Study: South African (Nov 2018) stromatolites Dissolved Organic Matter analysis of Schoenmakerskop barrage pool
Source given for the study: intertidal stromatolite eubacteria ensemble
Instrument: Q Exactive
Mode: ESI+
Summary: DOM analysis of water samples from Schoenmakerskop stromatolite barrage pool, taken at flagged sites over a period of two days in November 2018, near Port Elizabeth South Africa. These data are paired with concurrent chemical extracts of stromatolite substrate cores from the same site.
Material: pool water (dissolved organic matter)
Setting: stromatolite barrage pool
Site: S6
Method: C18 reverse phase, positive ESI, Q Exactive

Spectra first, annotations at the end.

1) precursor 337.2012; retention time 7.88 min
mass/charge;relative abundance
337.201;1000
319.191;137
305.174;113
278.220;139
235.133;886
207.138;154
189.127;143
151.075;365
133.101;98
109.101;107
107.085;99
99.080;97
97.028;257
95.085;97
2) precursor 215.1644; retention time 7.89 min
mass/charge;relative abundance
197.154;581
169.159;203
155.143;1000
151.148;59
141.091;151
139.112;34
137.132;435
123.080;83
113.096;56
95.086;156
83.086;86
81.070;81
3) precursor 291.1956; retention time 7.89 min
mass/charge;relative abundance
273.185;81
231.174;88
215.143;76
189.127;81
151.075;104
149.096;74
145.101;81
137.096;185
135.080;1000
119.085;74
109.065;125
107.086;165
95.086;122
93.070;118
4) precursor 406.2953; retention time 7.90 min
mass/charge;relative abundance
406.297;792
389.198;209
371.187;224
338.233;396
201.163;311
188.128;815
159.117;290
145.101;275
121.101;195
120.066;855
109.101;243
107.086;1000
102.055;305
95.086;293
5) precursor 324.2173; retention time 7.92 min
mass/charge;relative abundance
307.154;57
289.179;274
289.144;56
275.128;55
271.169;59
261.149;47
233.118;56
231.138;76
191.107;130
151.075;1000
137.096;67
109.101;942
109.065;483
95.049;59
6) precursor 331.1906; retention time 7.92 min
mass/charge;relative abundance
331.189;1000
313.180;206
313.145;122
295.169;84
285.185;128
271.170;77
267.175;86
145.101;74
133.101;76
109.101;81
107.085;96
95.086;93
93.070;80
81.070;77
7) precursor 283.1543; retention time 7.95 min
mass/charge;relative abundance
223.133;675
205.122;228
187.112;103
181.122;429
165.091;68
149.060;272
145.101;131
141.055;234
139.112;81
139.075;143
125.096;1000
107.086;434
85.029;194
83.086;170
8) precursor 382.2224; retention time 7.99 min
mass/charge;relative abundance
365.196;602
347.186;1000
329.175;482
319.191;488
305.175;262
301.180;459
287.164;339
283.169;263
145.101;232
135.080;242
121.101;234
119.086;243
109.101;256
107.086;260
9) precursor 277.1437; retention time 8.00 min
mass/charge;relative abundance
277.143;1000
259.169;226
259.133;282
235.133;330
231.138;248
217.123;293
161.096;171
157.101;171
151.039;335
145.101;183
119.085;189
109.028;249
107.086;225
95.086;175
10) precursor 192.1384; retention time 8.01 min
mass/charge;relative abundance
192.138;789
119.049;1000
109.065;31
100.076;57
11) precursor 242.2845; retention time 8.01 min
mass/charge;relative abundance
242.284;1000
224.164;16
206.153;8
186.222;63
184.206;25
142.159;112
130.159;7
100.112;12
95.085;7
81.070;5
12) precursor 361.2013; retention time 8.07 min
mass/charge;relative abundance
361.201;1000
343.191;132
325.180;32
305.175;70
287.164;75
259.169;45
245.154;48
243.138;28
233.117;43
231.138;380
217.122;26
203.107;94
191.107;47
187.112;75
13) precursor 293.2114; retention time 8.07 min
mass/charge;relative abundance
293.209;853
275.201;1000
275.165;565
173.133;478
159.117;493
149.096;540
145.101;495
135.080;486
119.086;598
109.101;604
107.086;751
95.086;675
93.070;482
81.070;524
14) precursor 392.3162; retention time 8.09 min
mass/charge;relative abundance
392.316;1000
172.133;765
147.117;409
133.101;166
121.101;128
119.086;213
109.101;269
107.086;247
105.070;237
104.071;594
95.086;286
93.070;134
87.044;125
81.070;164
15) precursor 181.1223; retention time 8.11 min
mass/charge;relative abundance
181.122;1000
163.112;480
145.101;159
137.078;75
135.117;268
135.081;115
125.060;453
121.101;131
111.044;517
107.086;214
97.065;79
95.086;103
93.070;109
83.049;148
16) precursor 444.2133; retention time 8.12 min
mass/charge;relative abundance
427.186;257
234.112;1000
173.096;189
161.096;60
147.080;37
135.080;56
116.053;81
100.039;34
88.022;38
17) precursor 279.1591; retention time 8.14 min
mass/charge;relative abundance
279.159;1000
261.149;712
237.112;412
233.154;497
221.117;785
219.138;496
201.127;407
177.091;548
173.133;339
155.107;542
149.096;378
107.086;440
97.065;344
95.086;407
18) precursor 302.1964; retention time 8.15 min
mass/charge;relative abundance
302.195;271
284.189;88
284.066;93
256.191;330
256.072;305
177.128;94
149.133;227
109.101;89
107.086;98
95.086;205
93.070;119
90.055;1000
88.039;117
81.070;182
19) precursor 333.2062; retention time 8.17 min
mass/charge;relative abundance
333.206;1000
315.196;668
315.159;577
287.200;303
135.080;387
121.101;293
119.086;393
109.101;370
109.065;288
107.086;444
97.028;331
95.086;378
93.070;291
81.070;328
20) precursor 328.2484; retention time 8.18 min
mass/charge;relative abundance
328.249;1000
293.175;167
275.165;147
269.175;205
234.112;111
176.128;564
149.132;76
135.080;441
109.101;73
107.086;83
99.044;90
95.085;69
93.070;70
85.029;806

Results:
1 (337.2012): The ion is C19H29O5+.
2 (215.1644): Ion C12H23O3+, likely [M+H]+ of C12H22O3; structure open.
3 (291.1956): Ion C18H27O3+, likely [M+H]+ of C18H26O3; structure open. (p = 0.75).
Chance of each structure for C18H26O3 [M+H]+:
  15,16-bisnor-13-oxo-8(17),11Elabdadien-19-oic acid, C=C1CCC2C(C)(C(=O)O)CCCC2(C)C1C=CC(C)=O: 9%
  CC(=O)C=CC=C(C)C=CC12OC1(C)CC(O)CC2(C)C (in silico): 4%
  something else: 87%
4 (406.2953): The ion is C24H40NO4+. (p = 0.99)
5 (324.2173): The ion is C18H30NO4+.
6 (331.1906): The ion is C20H27O4+.
7 (283.1543): The ion is C15H23O5+.
8 (382.2224): Ion C20H32NO6+, likely [M+NH4]+ of C20H28O6; structure open.
9 (277.1437): The ion is C16H21O4+. (p = 0.98)
10 (192.1384): The ion is C12H18NO+. Class: Benzene and substituted derivatives. (p = 1.00)
11 (242.2845): Tetrabutylammonium, C16H36N, [M]+, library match (level 2). SMILES CCCC[N+](CCCC)(CCCC)CCCC. Compound class: Organic nitrogen compounds > Organonitrogen compounds.
12 (361.2013): The ion is C21H29O5+.
13 (293.2114): No confident match or formula.
14 (392.3162): The ion is C24H42NO3+.
15 (181.1223): Ion C11H17O2+, likely [M+H]+ of C11H16O2; structure open.
16 (444.2133): The ion is C23H30N3O6+. Class: Benzene and substituted derivatives.
17 (279.1591): The ion is C16H23O4+. (p = 1.00)
18 (302.1964): Ion C15H28NO5+, likely [M+H]+ of C15H27NO5; structure open.
19 (333.2062): The ion is C20H29O4+.
20 (328.2484): The ion is C18H34NO4+.
